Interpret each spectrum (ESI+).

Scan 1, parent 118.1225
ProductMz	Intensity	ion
118.1225	1.00	C6H16NO+ precursor
101.1151	0.03
100.1120	0.51	C6H14N+
74.0963	0.08	C4H12N+
72.0807	0.25	C4H10N+
59.0731	0.03
58.0652	0.09	C3H8N+
55.0545	0.03	C4H7+
C6H16NO+; most likely C6H15NO as [M+H]+. No structure assigned. Retention time: 9.4 min.
Candidates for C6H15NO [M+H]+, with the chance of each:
N,N-Diethylethanolamine, CCN(CC)CCO: 0.38
3-(ethylamino)butan-2-ol, CCNC(C)C(C)O: 0.07
none of these: 0.55

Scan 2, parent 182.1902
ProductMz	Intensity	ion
182.1902	1.00	C12H24N+ precursor
139.9877	0.06
131.9742	0.11
113.9636	0.13
100.1119	0.15	C6H14N+
84.9984	0.04
83.0854	0.19	C6H11+
72.9369	0.07
55.0544	0.08	C4H7+
The ion is C12H24N+. Class: Organonitrogen compounds. Retention time: 9.4 min.

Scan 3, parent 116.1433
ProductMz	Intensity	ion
116.1433	1.00	C7H18N+ precursor
98.0963	0.13
98.0713	0.05
81.0697	0.04
74.0963	0.44	C4H12N+
74.0599	0.02
73.0842	0.02
72.0807	0.06	C4H10N+
72.0556	0.02
70.0651	0.06
58.0653	0.03	C3H8N+
57.0700	0.04	C4H9+
C7H18N+; most likely C7H17N as [M+H]+. No structure assigned. Retention time: 9.4 min.
Candidates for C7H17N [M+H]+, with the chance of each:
N,N-diethylpropan-2-amine, CCN(CC)C(C)C: 0.10
CCCN(CC)CC: 0.06
none of these: 0.84

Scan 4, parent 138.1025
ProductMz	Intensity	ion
138.1021	1.00	C7H12N3+ precursor
121.0763	0.09	C7H9N2+
111.0552	0.13
110.0965	0.07
97.0762	0.14	C5H9N2+
96.0809	0.09	C6H10N+
80.0494	0.05	C5H6N+
The ion is C7H12N3+. Retention time: 9.4 min.

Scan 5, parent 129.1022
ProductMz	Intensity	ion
129.1022	1.00	C6H13N2O+ precursor
127.0383	0.07
112.0755	0.23	C6H10NO+
88.0757	0.65	C4H10NO+
87.0916	0.14	C4H11N2+
86.0961	0.08	C5H12N+
84.0808	0.08	C5H10N+
72.0808	0.06	C4H10N+
71.0492	0.14	C4H7O+
70.9379	0.06
70.0652	0.34	C4H8N+
59.0605	0.25	C2H7N2+
58.0653	0.14	C3H8N+
The ion is C6H13N2O+. Retention time: 9.4 min.

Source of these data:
Sample origin: Mus musculus
Mass spectrometer: Q Exactive
Study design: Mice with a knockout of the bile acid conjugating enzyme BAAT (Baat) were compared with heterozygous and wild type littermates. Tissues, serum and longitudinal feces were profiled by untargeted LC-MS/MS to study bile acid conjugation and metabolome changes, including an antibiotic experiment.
This injection: material: liver; extract: 70% methanol; genotype: Baat knockout
Dataset: BAAT knockout mouse metabolome
Tags: Mouse, bile acid, BAAT
Repository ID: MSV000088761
